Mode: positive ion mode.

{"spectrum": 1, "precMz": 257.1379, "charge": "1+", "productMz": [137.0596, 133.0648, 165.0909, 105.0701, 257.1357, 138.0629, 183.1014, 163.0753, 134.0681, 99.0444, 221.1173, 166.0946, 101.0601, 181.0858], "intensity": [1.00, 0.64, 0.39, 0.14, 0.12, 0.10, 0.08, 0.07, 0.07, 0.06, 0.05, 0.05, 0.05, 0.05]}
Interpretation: Likely formula C13H20O5 ([M+H]+, ion C13H21O5+). Retention time: 2.0 min.
Fragment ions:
99.0444: C5H7O2+
101.0601: C5H9O2+
105.0701: C8H9+
133.0648: C9H9O+
137.0596: C8H9O2+
163.0753: C10H11O2+ (C3H10O3 lost)
165.0909: C10H13O2+ (C3H8O3 lost)
181.0858: C10H13O3+ (C3H8O2 lost)
183.1014: C10H15O3+ (C3H6O2 lost)
221.1173: C13H17O3+ (2 H2O lost)
257.1357: C13H21O5+ (precursor)
Ranked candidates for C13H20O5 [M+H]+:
2-[4-(3-Hydroxypropyl)-2-methoxyphenoxy]-1,3-propanediol, COc1cc(CCCO)ccc1OC(CO)CO (18%)
none of these (82%)

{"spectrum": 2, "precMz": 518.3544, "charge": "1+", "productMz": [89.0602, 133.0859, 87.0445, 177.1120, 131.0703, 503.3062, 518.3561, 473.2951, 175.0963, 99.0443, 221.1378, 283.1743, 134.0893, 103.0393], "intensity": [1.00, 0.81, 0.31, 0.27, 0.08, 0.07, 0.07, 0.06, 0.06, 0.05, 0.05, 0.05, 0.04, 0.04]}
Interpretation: Likely formula C23H48O11 ([M+NH4]+, ion C23H52NO11+). Retention time: 2.5 min.
Fragment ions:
87.0445: C4H7O2+
89.0602: C4H9O2+
99.0443: C5H7O2+
131.0703: C6H11O3+
175.0963: C8H15O4+
221.1378: C10H21O5+
283.1743: C12H27O7+
473.2951: C21H45O11+ (C2H7N lost)
518.3561: C23H52NO11+ (precursor)

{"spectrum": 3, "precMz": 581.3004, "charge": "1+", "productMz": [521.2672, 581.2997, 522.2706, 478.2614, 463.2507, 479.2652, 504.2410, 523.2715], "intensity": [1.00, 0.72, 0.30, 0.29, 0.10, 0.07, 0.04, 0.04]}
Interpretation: Unknown. Retention time: 2.1 min.

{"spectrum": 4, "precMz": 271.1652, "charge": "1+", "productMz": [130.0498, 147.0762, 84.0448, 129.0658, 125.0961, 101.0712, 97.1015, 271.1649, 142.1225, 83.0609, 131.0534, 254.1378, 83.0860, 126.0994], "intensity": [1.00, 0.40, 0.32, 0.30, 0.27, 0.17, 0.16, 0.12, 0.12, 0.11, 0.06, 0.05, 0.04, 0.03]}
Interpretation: Likely formula C13H22N2O4 ([M+H]+, ion C13H23N2O4+). Retention time: 2.8 min.
Fragment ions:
83.0609: C4H7N2+
84.0448: C4H6NO+
97.1015: C7H13+
101.0712: C4H9N2O+
125.0961: C8H13O+
129.0658: C5H9N2O2+
130.0498: C5H8NO3+
142.1225: C8H16NO+
147.0762: C5H11N2O3+
254.1378: C13H20NO4+ (NH3 lost)
271.1649: C13H23N2O4+ (precursor)

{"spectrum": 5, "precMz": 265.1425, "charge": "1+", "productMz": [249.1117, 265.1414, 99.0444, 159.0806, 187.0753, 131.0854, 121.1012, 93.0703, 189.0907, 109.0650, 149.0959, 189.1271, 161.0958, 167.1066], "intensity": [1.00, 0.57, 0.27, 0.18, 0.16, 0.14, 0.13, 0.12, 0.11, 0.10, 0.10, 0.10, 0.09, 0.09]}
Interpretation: No confident match or formula. Retention time: 2.5 min.

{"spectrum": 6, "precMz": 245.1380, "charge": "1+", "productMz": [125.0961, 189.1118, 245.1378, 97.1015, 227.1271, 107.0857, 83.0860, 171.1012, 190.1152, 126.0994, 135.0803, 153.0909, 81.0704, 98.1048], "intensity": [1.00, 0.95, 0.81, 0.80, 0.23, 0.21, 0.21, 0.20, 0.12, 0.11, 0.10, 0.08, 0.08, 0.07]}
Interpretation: Composition C12H21O5+; not identified further. Retention time: 2.6 min.
Fragment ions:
81.0704: C6H9+
83.0860: C6H11+
97.1015: C7H13+
107.0857: C8H11+
125.0961: C8H13O+
135.0803: C9H11O+
153.0909: C9H13O2+ (C3H8O3 lost)
171.1012: C9H15O3+ (C3H6O2 lost)
189.1118: C9H17O4+ (C3H4O lost)
227.1271: C12H19O4+ (H2O lost)
245.1378: C12H21O5+ (precursor)

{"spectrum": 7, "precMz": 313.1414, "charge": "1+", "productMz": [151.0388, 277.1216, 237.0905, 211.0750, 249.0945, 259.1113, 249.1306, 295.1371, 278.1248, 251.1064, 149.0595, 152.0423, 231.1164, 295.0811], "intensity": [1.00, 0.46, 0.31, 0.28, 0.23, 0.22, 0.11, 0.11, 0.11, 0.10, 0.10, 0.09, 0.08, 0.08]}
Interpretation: Composition C19H21O4+; not identified further. Retention time: 2.6 min.
Fragment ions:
149.0595: C9H9O2+
151.0388: C8H7O3+
211.0750: C14H11O2+
231.1164: C18H15+ (CH6O4 lost)
237.0905: C16H13O2+ (C3H8O2 lost)
251.1064: C17H15O2+ (C2H6O2 lost)
259.1113: C19H15O+ (3 H2O lost)
277.1216: C19H17O2+ (2 H2O lost)

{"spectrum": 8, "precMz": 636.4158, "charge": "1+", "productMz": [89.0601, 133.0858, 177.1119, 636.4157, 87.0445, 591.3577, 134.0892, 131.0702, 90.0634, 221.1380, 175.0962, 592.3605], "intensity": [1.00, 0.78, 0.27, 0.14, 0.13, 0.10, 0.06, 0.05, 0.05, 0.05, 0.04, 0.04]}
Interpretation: Likely formula C28H58O14 ([M+NH4]+, ion C28H62NO14+). Class: Organooxygen compounds. Retention time: 2.5 min.
Fragment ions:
87.0445: C4H7O2+
89.0601: C4H9O2+
131.0702: C6H11O3+
221.1380: C10H21O5+
591.3577: C26H55O14+ (C2H7N lost)
636.4157: C28H62NO14+ (precursor)
Ranked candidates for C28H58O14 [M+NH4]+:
CCOCCOCCOCCOCCOCCOCCOCCOCCOCCOCCOCCOCCOCCO (19%)
OCCOCCOCCOCCOCCOCCOCCCCOCCOCCOCCOCCOCCOCCO (in silico) (13%)
none of these (68%)

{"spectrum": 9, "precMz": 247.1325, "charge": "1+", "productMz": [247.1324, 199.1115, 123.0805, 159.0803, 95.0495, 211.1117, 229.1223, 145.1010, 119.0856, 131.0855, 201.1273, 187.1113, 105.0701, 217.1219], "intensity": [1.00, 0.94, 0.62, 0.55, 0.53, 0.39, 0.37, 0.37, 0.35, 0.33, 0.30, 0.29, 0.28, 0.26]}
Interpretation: Composition C15H19O3+; not identified further. Retention time: 2.1 min.
Fragment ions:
95.0495: C6H7O+
105.0701: C8H9+
119.0856: C9H11+
123.0805: C8H11O+
131.0855: C10H11+
145.1010: C11H13+
159.0803: C11H11O+ (C4H8O2 lost)
187.1113: C13H15O+ (C2H4O2 lost)
199.1115: C14H15O+ (CH4O2 lost)
201.1273: C14H17O+ (CH2O2 lost)
211.1117: C15H15O+ (2 H2O lost)
217.1219: C14H17O2+ (CH2O lost)
229.1223: C15H17O2+ (H2O lost)
247.1324: C15H19O3+ (precursor)

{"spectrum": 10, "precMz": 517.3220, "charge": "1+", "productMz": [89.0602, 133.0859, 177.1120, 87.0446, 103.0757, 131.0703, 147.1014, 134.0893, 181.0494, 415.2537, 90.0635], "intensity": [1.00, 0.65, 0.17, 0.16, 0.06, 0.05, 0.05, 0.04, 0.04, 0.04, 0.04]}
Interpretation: Likely formula C23H48O12 ([M+H]+, ion C23H49O12+). Retention time: 2.5 min.
Fragment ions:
87.0446: C4H7O2+
89.0602: C4H9O2+
103.0757: C5H11O2+
131.0703: C6H11O3+
147.1014: C7H15O3+
181.0494: C9H9O4+
415.2537: C18H39O10+
Ranked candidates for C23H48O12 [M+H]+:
COCCOCCOCCOCCOCCOCCOCCOCCOCCOCCOCCO (13%)
OCCOCCOCCOCCOCCOCCCOCCOCCOCCOCCOCCO (in silico) (5%)
CC(O)COCCOCCOCCOCCOCCOCCOCCOCCOCCOCCO (4%)
none of these (78%)

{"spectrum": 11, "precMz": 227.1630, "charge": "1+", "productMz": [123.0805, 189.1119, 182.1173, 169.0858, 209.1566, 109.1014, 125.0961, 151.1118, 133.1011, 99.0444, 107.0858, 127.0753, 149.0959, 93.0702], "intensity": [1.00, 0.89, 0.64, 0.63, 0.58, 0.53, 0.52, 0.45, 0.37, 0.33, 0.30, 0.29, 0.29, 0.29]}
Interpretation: Likely formula C13H22O3 ([M+H]+, ion C13H23O3+). Retention time: 2.3 min.
Fragment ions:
93.0702: C7H9+
99.0444: C5H7O2+
107.0858: C8H11+
109.1014: C8H13+
123.0805: C8H11O+
125.0961: C8H13O+
127.0753: C7H11O2+
149.0959: C10H13O+ (C3H10O2 lost)
151.1118: C10H15O+ (C3H8O2 lost)
169.0858: C9H13O3+ (C4H10 lost)

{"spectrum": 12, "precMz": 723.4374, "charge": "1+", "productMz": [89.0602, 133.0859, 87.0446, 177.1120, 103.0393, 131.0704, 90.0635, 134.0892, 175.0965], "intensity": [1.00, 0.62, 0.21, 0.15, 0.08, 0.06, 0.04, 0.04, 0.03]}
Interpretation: C32H66O17, seen as [M+H]+; assigned to HO-PEG16-OH, OCCOCCOCCOCCOCCOCCOCCOCCOCCOCCOCCOCCOCCOCCOCCOCCO. Class: Organooxygen compounds. Retention time: 2.7 min.
Fragment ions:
87.0446: C4H7O2+
89.0602: C4H9O2+ from *CCOCCO
103.0393: C4H7O3+
131.0704: C6H11O3+
Ranked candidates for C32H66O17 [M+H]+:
HO-PEG16-OH, OCCOCCOCCOCCOCCOCCOCCOCCOCCOCCOCCOCCOCCOCCOCCOCCO (95%)
none of these (5%)

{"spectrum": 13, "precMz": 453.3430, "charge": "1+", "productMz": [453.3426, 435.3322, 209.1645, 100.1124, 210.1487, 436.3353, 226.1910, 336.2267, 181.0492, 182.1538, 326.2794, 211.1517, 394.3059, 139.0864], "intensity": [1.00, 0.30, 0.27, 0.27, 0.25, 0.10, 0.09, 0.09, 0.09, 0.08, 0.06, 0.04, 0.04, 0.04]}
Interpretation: Composition C24H45N4O4+; not identified further. Class: Lactams. Retention time: 2.5 min.
Fragment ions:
100.1124: C6H14N+
139.0864: C7H11N2O+
181.0492: C9H9O4+
182.1538: C11H20NO+
209.1645: C12H21N2O+
210.1487: C12H20NO2+
226.1910: C12H24N3O+
326.2794: C18H36N3O2+
336.2267: C18H30N3O3+
394.3059: C22H40N3O3+ (C2H5NO lost)
435.3322: C24H43N4O3+ (H2O lost)
453.3426: C24H45N4O4+ (precursor)

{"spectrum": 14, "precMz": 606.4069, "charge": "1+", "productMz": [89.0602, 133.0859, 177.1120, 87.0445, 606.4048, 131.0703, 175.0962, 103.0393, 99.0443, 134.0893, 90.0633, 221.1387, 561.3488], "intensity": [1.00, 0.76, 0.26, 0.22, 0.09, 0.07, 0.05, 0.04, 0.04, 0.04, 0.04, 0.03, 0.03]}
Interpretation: Likely formula C27H56O13 ([M+NH4]+, ion C27H60NO13+). Class: Organooxygen compounds. Retention time: 2.6 min.
Fragment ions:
87.0445: C4H7O2+
89.0602: C4H9O2+
99.0443: C5H7O2+
103.0393: C4H7O3+
131.0703: C6H11O3+
175.0962: C8H15O4+
606.4048: C27H60NO13+ (precursor)

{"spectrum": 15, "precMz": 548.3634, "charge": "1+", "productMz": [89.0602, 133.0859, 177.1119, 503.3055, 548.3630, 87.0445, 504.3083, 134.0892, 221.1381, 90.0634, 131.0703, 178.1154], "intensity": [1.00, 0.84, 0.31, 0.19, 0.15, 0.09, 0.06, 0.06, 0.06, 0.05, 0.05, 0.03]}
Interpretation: Likely formula C24H50O12 ([M+NH4]+, ion C24H54NO12+). Class: Organooxygen compounds. Retention time: 2.3 min.
Fragment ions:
87.0445: C4H7O2+
89.0602: C4H9O2+
131.0703: C6H11O3+
221.1381: C10H21O5+
503.3055: C22H47O12+ (C2H7N lost)
548.3630: C24H54NO12+ (precursor)
Ranked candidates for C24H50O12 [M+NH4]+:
CCOCCOCCOCCOCCOCCOCCOCCOCCOCCOCCOCCO (in silico) (13%)
none of these (87%)

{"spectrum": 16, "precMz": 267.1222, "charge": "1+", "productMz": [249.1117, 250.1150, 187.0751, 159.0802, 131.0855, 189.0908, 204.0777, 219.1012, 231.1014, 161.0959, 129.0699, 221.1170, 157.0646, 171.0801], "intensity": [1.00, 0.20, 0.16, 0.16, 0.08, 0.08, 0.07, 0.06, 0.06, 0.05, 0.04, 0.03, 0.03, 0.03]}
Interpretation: Likely formula C14H18O5 ([M+H]+, ion C14H19O5+). Retention time: 2.3 min.
Fragment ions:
129.0699: C10H9+
131.0855: C10H11+
159.0802: C11H11O+
161.0959: C11H13O+
187.0751: C12H11O2+ (C2H8O3 lost)
189.0908: C12H13O2+ (C2H6O3 lost)
219.1012: C13H15O3+ (CH4O2 lost)
231.1014: C14H15O3+ (2 H2O lost)
249.1117: C14H17O4+ (H2O lost)

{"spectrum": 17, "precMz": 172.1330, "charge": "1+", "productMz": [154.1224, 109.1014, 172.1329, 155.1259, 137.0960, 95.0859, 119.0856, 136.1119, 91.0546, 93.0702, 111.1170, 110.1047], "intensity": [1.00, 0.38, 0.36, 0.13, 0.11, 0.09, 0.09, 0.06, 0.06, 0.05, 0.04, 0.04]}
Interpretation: Composition C9H18NO2+; not identified further. Retention time: 2.2 min.
Fragment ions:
91.0546: C7H7+ (C2H11NO2 lost)
93.0702: C7H9+ (C2H9NO2 lost)
95.0859: C7H11+ (C2H7NO2 lost)
109.1014: C8H13+ (CH5NO2 lost)
111.1170: C8H15+ (CH3NO2 lost)
119.0856: C9H11+ (2 H2O + NH3 lost)
136.1119: C9H14N+ (2 H2O lost)
137.0960: C9H13O+ (H2O + NH3 lost)
154.1224: C9H16NO+ (H2O lost)
172.1329: C9H18NO2+ (precursor)

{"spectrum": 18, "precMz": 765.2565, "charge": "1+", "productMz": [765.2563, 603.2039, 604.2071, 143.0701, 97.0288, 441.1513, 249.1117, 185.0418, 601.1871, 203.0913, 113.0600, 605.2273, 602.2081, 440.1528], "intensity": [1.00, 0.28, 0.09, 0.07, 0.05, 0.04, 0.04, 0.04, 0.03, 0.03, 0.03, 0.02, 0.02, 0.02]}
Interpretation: Eleutheroside E, COc1cc(C2OCC3C(c4cc(OC)c(OC5OC(CO)C(O)C(O)C5O)c(OC)c4)OCC23)cc(OC)c1OC1OC(CO)C(O)C(O)C1O or a close isomer (C34H46O18, [M+Na]+). Class: Lignan glycosides. Retention time: 2.3 min.
Fragment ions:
97.0288: C5H5O2+
113.0600: C6H9O2+
143.0701: C7H11O3+
185.0418: C6H10NaO5+
203.0913: C9H15O5+
249.1117: C14H17O4+
441.1513: C22H26NaO8+
601.1871: C28H34NaO13+
603.2039: C28H36NaO13+
765.2563: C34H46NaO18+ (precursor)
Ranked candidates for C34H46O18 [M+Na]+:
Eleutheroside E, COc1cc(C2OCC3C(c4cc(OC)c(OC5OC(CO)C(O)C(O)C5O)c(OC)c4)OCC23)cc(OC)c1OC1OC(CO)C(O)C(O)C1O (47%)
none of these (53%)

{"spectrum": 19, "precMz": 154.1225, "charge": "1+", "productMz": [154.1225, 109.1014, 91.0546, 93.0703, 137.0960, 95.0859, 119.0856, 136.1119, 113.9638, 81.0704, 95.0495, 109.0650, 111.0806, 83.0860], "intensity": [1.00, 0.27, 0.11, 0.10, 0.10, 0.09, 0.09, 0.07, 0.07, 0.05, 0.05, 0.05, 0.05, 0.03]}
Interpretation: Composition C9H16NO+; not identified further. Possibly an in-source product of scan 17. Retention time: 2.3 min.
Fragment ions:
81.0704: C6H9+ (C3H7NO lost)
83.0860: C6H11+ (C3H5NO lost)
91.0546: C7H7+ (C2H9NO lost)
93.0703: C7H9+ (C2H7NO lost)
95.0495: C6H7O+ (C3H9N lost)
95.0859: C7H11+ (C2H5NO lost)
109.0650: C7H9O+ (C2H7N lost)
109.1014: C8H13+ (CH3NO lost)
111.0806: C7H11O+ (C2H5N lost)
119.0856: C9H11+ (H2O + NH3 lost)
136.1119: C9H14N+ (H2O lost)
137.0960: C9H13O+ (NH3 lost)
154.1225: C9H16NO+ (precursor)

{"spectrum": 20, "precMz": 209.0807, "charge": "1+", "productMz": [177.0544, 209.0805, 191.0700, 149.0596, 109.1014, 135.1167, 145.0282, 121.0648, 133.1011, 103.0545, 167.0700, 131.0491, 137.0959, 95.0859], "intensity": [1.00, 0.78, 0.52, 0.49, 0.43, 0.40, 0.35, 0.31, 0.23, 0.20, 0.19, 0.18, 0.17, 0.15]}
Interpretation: Composition C11H13O4+; not identified further. Retention time: 2.8 min.
Fragment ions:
95.0859: C7H11+
103.0545: C8H7+
109.1014: C8H13+ (C3O4 lost)
121.0648: C8H9O+ (C3H4O3 lost)
131.0491: C9H7O+ (C2H6O3 lost)
137.0959: C9H13O+ (C2O3 lost)
145.0282: C9H5O2+ (C2H8O2 lost)
149.0596: C9H9O2+ (C2H4O2 lost)
167.0700: C9H11O3+ (C2H2O lost)
177.0544: C10H9O3+ (CH4O lost)
191.0700: C11H11O3+ (H2O lost)
209.0805: C11H13O4+ (precursor)

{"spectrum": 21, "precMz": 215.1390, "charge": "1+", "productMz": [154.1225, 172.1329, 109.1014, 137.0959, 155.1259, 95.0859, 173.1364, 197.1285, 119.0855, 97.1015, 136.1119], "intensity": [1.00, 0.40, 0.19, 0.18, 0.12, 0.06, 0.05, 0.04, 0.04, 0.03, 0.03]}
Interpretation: Composition C10H19N2O3+; not identified further. Retention time: 2.3 min.
Fragment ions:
95.0859: C7H11+
109.1014: C8H13+
137.0959: C9H13O+ (CH6N2O2 lost)
154.1225: C9H16NO+ (CH3NO2 lost)
172.1329: C9H18NO2+ (HNCO lost)

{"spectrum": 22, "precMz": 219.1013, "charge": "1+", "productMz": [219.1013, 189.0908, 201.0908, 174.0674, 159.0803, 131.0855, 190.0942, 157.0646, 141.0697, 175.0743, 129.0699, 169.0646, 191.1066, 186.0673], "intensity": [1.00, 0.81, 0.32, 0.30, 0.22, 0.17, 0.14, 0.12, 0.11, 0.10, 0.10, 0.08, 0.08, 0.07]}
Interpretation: Composition C13H15O3+; not identified further. Retention time: 2.4 min.
Fragment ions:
129.0699: C10H9+ (C3H6O3 lost)
131.0855: C10H11+ (C3H4O3 lost)
141.0697: C11H9+ (C2H6O3 lost)
157.0646: C11H9O+ (C2H6O2 lost)
159.0803: C11H11O+ (C2H4O2 lost)
169.0646: C12H9O+ (CH6O2 lost)
174.0674: C11H10O2+•
189.0908: C12H13O2+ (CH2O lost)
191.1066: C12H15O2+ (CO lost)
201.0908: C13H13O2+ (H2O lost)
219.1013: C13H15O3+ (precursor)

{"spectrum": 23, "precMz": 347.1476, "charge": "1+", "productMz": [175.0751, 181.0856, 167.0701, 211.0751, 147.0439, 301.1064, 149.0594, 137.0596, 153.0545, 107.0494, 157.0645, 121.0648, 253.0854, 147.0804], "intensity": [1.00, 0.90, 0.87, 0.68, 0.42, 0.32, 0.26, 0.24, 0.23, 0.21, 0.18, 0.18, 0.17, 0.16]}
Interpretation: Composition C19H23O6+; not identified further. Retention time: 2.1 min.
Fragment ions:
107.0494: C7H7O+
121.0648: C8H9O+
137.0596: C8H9O2+
147.0439: C9H7O2+
147.0804: C10H11O+
149.0594: C9H9O2+
153.0545: C8H9O3+
157.0645: C11H9O+
167.0701: C9H11O3+
175.0751: C11H11O2+
181.0856: C10H13O3+
211.0751: C14H11O2+
253.0854: C16H13O3+ (C3H10O3 lost)
301.1064: C17H17O5+ (C2H6O lost)

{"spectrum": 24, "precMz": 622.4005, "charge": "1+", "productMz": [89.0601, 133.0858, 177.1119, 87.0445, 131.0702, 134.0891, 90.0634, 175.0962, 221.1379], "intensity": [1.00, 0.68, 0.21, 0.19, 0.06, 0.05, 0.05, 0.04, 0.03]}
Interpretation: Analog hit: dodecaethylene glycol | OCCOCCOCCOCCOCCOCCOCCOCCOCCOCCOCCOCCO | [M+NH4]+ | delta +58.0419 | +C3H6O. Formula C27H56O14, [M+NH4]+. Treat the relationship as a lead only. Retention time: 2.6 min.
Fragment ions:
87.0445: C4H7O2+
89.0601: C4H9O2+
131.0702: C6H11O3+
175.0962: C8H15O4+
221.1379: C10H21O5+

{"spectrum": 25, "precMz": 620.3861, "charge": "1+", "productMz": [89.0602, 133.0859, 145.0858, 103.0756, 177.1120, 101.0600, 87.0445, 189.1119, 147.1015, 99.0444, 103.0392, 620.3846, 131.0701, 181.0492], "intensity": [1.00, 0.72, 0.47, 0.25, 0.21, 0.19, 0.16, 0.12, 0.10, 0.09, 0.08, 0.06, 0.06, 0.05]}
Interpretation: Likely formula C27H54O14 ([M+NH4]+, ion C27H58NO14+). Retention time: 2.7 min.
Fragment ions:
87.0445: C4H7O2+
89.0602: C4H9O2+
99.0444: C5H7O2+
101.0600: C5H9O2+
103.0392: C4H7O3+
103.0756: C5H11O2+
131.0701: C6H11O3+
145.0858: C7H13O3+
147.1015: C7H15O3+
181.0492: C9H9O4+
189.1119: C9H17O4+
620.3846: C27H58NO14+ (precursor)
Ranked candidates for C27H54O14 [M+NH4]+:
CCOC(=O)CCOCCOCCOCCOCCOCCOCCOCCOCCOCCOCCOCCO (30%)
OCCOCCOCCOCCOCCOCCOCCOCCOCCOCCOCCOCCOCC1CO1 (13%)
COCCOCCOCCOCCOCCOCCOCCOCCOCCOCCOCCOCCC(=O)OC (7%)
none of these (50%)

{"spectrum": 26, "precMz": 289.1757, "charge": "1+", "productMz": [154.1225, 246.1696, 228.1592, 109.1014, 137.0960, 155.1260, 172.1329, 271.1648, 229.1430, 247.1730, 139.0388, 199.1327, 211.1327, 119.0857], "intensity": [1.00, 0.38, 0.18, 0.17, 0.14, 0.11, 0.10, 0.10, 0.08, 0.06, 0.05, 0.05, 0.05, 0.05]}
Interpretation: Likely formula C13H24N2O5 ([M+H]+, ion C13H25N2O5+). Retention time: 2.2 min.
Fragment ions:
109.1014: C8H13+
119.0857: C9H11+
137.0960: C9H13O+
139.0388: C7H7O3+
154.1225: C9H16NO+
172.1329: C9H18NO2+
199.1327: C11H19O3+ (C2H6N2O2 lost)
211.1327: C12H19O3+ (CH6N2O2 lost)
228.1592: C12H22NO3+ (CH3NO2 lost)
229.1430: C12H21O4+ (CH4N2O lost)
246.1696: C12H24NO4+ (HNCO lost)
271.1648: C13H23N2O4+ (H2O lost)

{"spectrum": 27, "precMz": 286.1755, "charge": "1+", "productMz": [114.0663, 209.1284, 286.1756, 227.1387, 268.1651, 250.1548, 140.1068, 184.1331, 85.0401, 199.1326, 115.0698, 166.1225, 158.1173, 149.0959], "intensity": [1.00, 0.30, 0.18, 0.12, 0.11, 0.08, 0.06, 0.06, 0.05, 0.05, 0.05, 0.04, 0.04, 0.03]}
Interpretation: Best formula C13H23N3O4 as [M+H]+; not identified further. Retention time: 2.2 min.
Fragment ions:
85.0401: C3H5N2O+
114.0663: C4H8N3O+
140.1068: C8H14NO+
166.1225: C10H16NO+
184.1331: C10H18NO2+
199.1326: C11H19O3+ (C2H5N3O lost)
209.1284: C11H17N2O2+ (C2H7NO2 lost)
227.1387: C11H19N2O3+ (C2H5NO lost)
250.1548: C13H20N3O2+ (2 H2O lost)
268.1651: C13H22N3O3+ (H2O lost)
286.1756: C13H24N3O4+ (precursor)

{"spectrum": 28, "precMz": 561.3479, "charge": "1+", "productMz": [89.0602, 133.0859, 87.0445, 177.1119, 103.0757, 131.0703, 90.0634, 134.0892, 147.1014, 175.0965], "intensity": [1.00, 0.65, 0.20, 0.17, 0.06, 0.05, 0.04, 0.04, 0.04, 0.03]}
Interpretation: Composition C25H53O13+; not identified further. Retention time: 2.6 min.
Fragment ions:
87.0445: C4H7O2+
89.0602: C4H9O2+
103.0757: C5H11O2+
131.0703: C6H11O3+

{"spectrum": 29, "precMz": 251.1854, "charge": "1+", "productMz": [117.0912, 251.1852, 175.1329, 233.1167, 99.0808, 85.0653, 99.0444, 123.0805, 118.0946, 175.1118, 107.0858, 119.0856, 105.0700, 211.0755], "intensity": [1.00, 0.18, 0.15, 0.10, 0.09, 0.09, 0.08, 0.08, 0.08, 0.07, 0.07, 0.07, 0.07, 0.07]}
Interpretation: Likely formula C12H26O5 ([M+H]+, ion C12H27O5+). Class: Organooxygen compounds. Retention time: 2.5 min.
Fragment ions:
85.0653: C5H9O+
99.0444: C5H7O2+
99.0808: C6H11O+
105.0700: C8H9+
107.0858: C8H11+
117.0912: C6H13O2+
119.0856: C9H11+
123.0805: C8H11O+
175.1329: C9H19O3+ (C3H8O2 lost)
251.1852: C12H27O5+ (precursor)

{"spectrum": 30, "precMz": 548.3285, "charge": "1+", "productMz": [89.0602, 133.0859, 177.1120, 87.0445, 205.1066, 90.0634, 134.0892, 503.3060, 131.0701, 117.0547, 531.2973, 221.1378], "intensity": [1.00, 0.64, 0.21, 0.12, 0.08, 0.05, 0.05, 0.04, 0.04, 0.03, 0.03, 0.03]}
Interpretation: Likely formula C23H46O13 ([M+NH4]+, ion C23H50NO13+). Class: Carboxylic acids and derivatives. Retention time: 2.7 min.
Fragment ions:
87.0445: C4H7O2+
89.0602: C4H9O2+
205.1066: C9H17O5+
503.3060: C22H47O12+ (CH3NO lost)
Ranked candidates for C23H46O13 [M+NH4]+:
O=C(O)CCOCCOCCOCCOCCOCCOCCOCCOCCOCCOCCO (20%)
COC(=O)COCCOCCOCCOCCOCCOCCOCCOCCOCCOCCO (12%)
O=COCCOCCOCCOCCOCCOCCOCCOCCOCCOCCOCCO (in silico) (11%)
none of these (57%)

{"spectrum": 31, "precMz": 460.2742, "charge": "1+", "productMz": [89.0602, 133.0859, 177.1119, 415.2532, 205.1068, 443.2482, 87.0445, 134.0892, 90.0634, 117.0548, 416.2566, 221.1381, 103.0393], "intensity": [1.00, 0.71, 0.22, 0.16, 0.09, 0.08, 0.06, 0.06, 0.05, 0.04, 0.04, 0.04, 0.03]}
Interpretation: Likely formula C19H38O11 ([M+NH4]+, ion C19H42NO11+). Class: Carboxylic acids and derivatives. Retention time: 2.4 min.
Fragment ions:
87.0445: C4H7O2+
89.0602: C4H9O2+
117.0548: C5H9O3+
205.1068: C9H17O5+
415.2532: C18H39O10+ (CH3NO lost)
443.2482: C19H39O11+ (NH3 lost)
Ranked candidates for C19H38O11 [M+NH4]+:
O=COCCOCCOCCOCCOCCOCCOCCOCCOCCO (in silico) (18%)
O=C(O)CCOCCOCCOCCOCCOCCOCCOCCOCCO (12%)
none of these (70%)

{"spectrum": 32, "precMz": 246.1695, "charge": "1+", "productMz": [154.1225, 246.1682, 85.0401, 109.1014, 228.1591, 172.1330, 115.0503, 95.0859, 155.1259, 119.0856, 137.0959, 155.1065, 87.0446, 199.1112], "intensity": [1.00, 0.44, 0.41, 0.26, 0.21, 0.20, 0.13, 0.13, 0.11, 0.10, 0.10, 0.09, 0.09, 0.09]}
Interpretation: Composition C12H24NO4+; not identified further. Possibly an in-source product of scan 26. Retention time: 2.2 min.
Fragment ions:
95.0859: C7H11+
109.1014: C8H13+
119.0856: C9H11+
137.0959: C9H13O+
154.1225: C9H16NO+ (C3H8O3 lost)
155.1065: C9H15O2+ (C3H9NO2 lost)
172.1330: C9H18NO2+ (C3H6O2 lost)
228.1591: C12H22NO3+ (H2O lost)
246.1682: C12H24NO4+ (precursor)

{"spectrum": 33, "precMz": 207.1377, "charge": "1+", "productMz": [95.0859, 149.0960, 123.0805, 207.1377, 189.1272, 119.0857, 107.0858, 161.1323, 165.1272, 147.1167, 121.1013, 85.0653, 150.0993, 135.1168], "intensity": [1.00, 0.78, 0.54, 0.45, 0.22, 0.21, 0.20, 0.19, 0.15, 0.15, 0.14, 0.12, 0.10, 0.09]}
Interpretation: Composition C13H19O2+; not identified further. Retention time: 2.0 min.
Fragment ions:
85.0653: C5H9O+
95.0859: C7H11+
107.0858: C8H11+
119.0857: C9H11+ (C4H8O2 lost)
121.1013: C9H13+ (C4H6O2 lost)
123.0805: C8H11O+ (C5H8O lost)
135.1168: C10H15+ (C3H4O2 lost)
147.1167: C11H15+ (C2H4O2 lost)
149.0960: C10H13O+ (C3H6O lost)
161.1323: C12H17+ (CH2O2 lost)
165.1272: C11H17O+ (C2H2O lost)
189.1272: C13H17O+ (H2O lost)
207.1377: C13H19O2+ (precursor)

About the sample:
Source given for the study: environmental samples
Instrument: Q Exactive
Material: surface swab
Setting: roommates apartment
Extract: 50% ethanol swab
Data set: MS Human Habitat Group 4
Repository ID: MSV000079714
